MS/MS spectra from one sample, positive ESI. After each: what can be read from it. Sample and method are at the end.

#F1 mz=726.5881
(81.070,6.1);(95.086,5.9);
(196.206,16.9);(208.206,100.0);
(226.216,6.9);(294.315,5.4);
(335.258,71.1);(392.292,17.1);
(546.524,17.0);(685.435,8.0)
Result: Likely formula C42H79NO8 ([M+H]+, ion C42H80NO8+). Class: Sphingolipids. Estimated probability 0.97. tR 25.3 min.
Peak formulas, by exact mass: 81.070: C6H9+ | 95.086: C7H11+ | 196.206: C13H26N+ | 208.206: C14H26N+ | 226.216: C14H28NO+ | 294.315: C20H40N+ | 335.258: C21H35O3+ | 392.292: C24H40O4+• | 546.524: C36H68NO2+ loss of C6H12O6

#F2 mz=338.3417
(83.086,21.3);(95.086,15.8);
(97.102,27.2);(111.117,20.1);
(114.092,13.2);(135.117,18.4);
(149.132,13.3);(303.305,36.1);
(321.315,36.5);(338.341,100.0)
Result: Likely formula C22H43NO ([M+H]+, ion C22H44NO+). Estimated probability 0.99. tR 24.9 min.
Peak formulas, by exact mass: 83.086: C6H11+ | 95.086: C7H11+ | 97.102: C7H13+ | 111.117: C8H15+ | 114.092: C6H12NO+ | 135.117: C10H15+ | 149.132: C11H17+ loss of C11H27NO | 303.305: C22H39+ loss of H2O + NH3 | 321.315: C22H41O+ loss of NH3 | 338.341: precursor

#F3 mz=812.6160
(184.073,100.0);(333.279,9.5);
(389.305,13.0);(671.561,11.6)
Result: Fragments are those of a phosphatidylcholine. Mass fits PC 38:3, C46H86NO8P, as [M+H]+. Only the total of carbons and double bonds is known. tR 25.0 min.
Peak formulas, by exact mass: 184.073: C5H15NO4P+ | 333.279: C22H37O2+ | 389.305: C25H41O3+ | 671.561: C43H75O5+ loss of C3H12NO3P

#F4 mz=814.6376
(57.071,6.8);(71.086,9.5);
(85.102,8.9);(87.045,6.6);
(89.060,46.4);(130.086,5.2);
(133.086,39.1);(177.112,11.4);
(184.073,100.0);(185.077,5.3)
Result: PC 38:2, C46H88NO8P, [M+H]+; phosphatidylcholine by its class-specific fragments. tR 24.6 min.
Peak formulas, by exact mass: 57.071: C4H9+ | 71.086: C5H11+ | 85.102: C6H13+ | 87.045: C4H7O2+ | 130.086: C6H12NO2+ | 184.073: C5H15NO4P+

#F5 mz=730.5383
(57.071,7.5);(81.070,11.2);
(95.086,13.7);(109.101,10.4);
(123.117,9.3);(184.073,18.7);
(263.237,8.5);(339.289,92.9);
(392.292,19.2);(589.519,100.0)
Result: Composition C40H77NO8P+; not identified further. Estimated probability 1.00. tR 24.8 min.
Peak formulas, by exact mass: 57.071: C4H9+ | 81.070: C6H9+ | 95.086: C7H11+ | 109.101: C8H13+ | 123.117: C9H15+ | 184.073: C5H15NO4P+ | 263.237: C18H31O+ | 339.289: C21H39O3+ | 392.292: C20H43NO4P+ | 589.519: C38H69O4+ loss of C2H8NO4P

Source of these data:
Organism or sample type: Euploea core
Instrument: Q Exactive
Study design: Untargeted metabolomics of a gut segment (midgut, MG1) from the butterfly Euploea core.
Project: Euploeacore ECMG1gutsegment untargeted mzxml
